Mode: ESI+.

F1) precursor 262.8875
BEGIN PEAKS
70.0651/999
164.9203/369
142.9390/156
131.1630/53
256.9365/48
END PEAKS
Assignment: Unknown. tR 9.0 min. CE 50.

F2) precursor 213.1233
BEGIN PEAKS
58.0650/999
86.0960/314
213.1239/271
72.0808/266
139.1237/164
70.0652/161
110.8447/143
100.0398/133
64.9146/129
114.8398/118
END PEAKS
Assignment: The ion is C10H17N2O3+. (p = 0.99). tR 8.1 min. CE 50.

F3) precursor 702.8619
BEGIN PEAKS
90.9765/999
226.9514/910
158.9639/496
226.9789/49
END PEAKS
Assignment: Unassigned. tR 8.3 min. CE 50.

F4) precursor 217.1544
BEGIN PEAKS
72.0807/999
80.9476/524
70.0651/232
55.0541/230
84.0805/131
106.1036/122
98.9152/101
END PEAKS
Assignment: Likely formula C10H20N2O3 ([M+H]+, ion C10H21N2O3+). Class: Carboxylic acids and derivatives. (p = 0.91). tR 8.5 min. CE 50.

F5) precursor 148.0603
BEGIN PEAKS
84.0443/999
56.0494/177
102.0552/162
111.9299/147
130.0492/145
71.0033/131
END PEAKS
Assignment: C5H9NO4, seen as [M+H]+; assigned to glutamic acid, NC(CCC(=O)O)C(=O)O. (p = 0.91). tR 10.9 min. CE 50.
Chance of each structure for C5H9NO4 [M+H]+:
91% glutamic acid, NC(CCC(=O)O)C(=O)O
9% not listed

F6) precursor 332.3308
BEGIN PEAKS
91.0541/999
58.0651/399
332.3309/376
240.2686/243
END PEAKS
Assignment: The ion is C23H42N+. (p = 1.00). tR 7.8 min. CE 50.

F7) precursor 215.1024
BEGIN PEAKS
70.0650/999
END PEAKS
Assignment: The ion is C9H15N2O4+. (p = 0.96). tR 10.0 min. CE 50.

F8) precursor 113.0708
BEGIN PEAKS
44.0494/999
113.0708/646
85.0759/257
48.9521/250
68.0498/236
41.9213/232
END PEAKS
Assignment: The ion is C5H9N2O+. (p = 0.99). tR 11.1 min. CE 50.

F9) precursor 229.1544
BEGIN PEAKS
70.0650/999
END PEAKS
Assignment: The ion is C11H21N2O3+. (p = 0.94). tR 8.7 min. CE 50.

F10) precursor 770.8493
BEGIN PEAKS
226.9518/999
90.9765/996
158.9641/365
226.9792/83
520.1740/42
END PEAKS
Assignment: Unknown. tR 8.3 min. CE 50.

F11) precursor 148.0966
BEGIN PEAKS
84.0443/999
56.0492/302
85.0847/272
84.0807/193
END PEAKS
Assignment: The ion is C6H14NO3+. (p = 1.00). tR 8.0 min. CE 50.

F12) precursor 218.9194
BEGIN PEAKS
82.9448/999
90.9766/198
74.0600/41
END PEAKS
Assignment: No confident match or formula. tR 8.3 min. CE 50.

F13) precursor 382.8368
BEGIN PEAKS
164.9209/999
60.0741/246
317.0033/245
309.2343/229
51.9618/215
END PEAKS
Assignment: No confident match or formula. tR 9.4 min. CE 50.

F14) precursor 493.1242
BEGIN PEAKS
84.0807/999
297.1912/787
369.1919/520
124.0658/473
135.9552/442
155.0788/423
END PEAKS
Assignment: Unknown. tR 8.0 min. CE 50.

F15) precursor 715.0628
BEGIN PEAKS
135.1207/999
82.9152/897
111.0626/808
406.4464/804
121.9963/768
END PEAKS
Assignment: No annotation. tR 8.2 min. CE 50.

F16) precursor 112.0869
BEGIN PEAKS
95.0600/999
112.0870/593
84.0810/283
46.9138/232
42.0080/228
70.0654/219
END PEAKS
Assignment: Likely formula C5H9N3 ([M+H]+, ion C5H10N3+). (p = 0.75). tR 10.2 min. CE 50.
Chance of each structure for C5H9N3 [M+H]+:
26% Betazole, NCCc1ccn[nH]1
74% not listed

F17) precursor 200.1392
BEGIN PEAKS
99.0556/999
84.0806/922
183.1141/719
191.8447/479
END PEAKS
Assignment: The ion is C9H18N3O2+. (p = 1.00). tR 11.6 min. CE 50.
Chance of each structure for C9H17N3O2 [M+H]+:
10% 3-(4-aminobutyl)-6-methylpiperazine-2,5-dione, CC1NC(=O)C(CCCCN)NC1=O
90% not listed

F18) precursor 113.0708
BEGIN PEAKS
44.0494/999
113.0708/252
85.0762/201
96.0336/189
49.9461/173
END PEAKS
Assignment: The ion is C5H9N2O+. (p = 0.93). tR 11.6 min. CE 50.

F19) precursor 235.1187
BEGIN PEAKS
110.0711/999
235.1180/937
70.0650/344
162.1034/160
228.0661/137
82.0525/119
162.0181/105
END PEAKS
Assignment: The ion is C11H15N4O2+. Class: Carboxylic acids and derivatives. (p = 1.00). tR 10.3 min. CE 50.

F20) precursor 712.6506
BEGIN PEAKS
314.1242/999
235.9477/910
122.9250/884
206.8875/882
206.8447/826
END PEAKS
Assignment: No annotation. tR 7.5 min. CE 50.

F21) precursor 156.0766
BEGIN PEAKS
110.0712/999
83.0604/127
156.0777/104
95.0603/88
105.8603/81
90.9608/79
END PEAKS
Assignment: C6H9N3O2, seen as [M+H]+; assigned to histidine, NC(Cc1c[nH]cn1)C(=O)O. Class: Carboxylic acids and derivatives. (p = 0.94). tR 12.4 min. CE 50.
Chance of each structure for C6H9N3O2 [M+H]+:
94% histidine, NC(Cc1c[nH]cn1)C(=O)O
6% not listed

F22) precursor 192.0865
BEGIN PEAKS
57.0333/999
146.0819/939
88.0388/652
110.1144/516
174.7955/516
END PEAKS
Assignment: The ion is C7H14NO5+. (p = 0.96). tR 8.1 min. CE 50.

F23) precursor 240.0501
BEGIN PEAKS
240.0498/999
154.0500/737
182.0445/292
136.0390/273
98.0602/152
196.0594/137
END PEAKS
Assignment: The ion is C10H10NO6+. (p = 0.95). tR 8.2 min. CE 50.

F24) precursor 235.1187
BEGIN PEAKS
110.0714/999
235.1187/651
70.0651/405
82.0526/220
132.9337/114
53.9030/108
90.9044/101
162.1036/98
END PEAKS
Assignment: The ion is C11H15N4O2+. Class: Carboxylic acids and derivatives. (p = 1.00). tR 8.1 min. CE 50.

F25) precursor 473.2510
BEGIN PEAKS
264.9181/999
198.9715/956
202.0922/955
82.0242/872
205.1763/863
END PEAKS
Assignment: Unassigned. tR 7.5 min. CE 50.

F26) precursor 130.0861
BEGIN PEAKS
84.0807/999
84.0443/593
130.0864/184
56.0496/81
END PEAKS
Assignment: The ion is C6H12NO2+. (p = 1.00). tR 9.0 min. CE 50.

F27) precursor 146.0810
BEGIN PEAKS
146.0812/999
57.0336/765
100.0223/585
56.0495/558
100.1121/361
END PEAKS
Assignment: The ion is C6H12NO3+. (p = 0.99). tR 9.8 min. CE 50.

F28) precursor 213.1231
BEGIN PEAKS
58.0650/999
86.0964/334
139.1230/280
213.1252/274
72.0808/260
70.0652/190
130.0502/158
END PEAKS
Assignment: The ion is C10H17N2O3+. (p = 0.99). tR 8.9 min. CE 50.

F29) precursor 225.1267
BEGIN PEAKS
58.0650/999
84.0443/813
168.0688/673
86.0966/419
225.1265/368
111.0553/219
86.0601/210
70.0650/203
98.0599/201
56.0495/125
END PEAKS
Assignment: The ion is C8H21N2O3S+. Class: Organic sulfonic acids and derivatives. (p = 1.00). tR 8.6 min. CE 50.
Chance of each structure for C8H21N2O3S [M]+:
30% 3-aminopropyl-dimethyl-(3-sulfopropyl)azanium, C[N+](C)(CCCN)CCCS(=O)(=O)O
70% not listed

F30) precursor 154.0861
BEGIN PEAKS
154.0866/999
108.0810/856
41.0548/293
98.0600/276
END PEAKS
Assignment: The ion is C8H12NO2+. (p = 0.99). tR 9.1 min. CE 50.

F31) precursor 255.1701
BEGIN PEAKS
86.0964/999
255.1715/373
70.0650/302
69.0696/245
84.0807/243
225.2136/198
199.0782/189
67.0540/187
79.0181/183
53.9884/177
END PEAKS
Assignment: The ion is C13H23N2O3+. (p = 0.98). tR 8.2 min. CE 50.

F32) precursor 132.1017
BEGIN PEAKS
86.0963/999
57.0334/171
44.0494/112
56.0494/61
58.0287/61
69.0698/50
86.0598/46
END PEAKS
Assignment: [M+H]+ of C6H13NO2. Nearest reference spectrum Leucine, CC(C)CC(N)C(=O)O; the fit is partial, so an isomer is as likely. Ambiguous: Norleucine (CCCCC(N)C(=O)O) fits too. Compound class: Carboxylic acids and derivatives. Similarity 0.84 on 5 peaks. tR 11.3 min. CE 50.

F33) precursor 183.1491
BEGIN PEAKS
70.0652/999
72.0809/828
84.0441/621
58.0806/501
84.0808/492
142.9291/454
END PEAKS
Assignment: The ion is C10H19N2O+. (p = 0.99). tR 11.8 min. CE 50.

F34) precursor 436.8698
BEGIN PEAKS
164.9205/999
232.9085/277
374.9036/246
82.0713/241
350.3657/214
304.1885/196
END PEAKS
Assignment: Unknown. tR 8.5 min. CE 50.

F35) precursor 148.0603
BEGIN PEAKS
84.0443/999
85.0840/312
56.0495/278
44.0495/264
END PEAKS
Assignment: Likely formula C5H9NO4 ([M+H]+, ion C5H10NO4+). (p = 0.94). tR 11.4 min. CE 50.
Chance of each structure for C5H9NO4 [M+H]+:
32% glutamic acid, NC(CCC(=O)O)C(=O)O
4% 2-Oxo-4-hydroxy-5-aminovalerate, NCC(O)CC(=O)C(=O)O
3% 4-Hydroxyglutamate semialdehyde, NC(CC(O)C=O)C(=O)O
61% not listed

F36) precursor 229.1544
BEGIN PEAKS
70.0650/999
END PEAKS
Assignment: The ion is C11H21N2O3+. (p = 0.93). tR 8.1 min. CE 50.

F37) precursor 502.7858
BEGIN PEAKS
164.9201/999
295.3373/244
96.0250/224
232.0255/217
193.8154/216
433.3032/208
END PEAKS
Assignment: Not annotated. tR 8.8 min. CE 50.

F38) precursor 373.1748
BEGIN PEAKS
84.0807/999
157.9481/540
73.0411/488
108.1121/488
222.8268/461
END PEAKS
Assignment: No annotation. tR 8.1 min. CE 50.

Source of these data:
Acquired on: Thermo Orbitrap Exploris 240
This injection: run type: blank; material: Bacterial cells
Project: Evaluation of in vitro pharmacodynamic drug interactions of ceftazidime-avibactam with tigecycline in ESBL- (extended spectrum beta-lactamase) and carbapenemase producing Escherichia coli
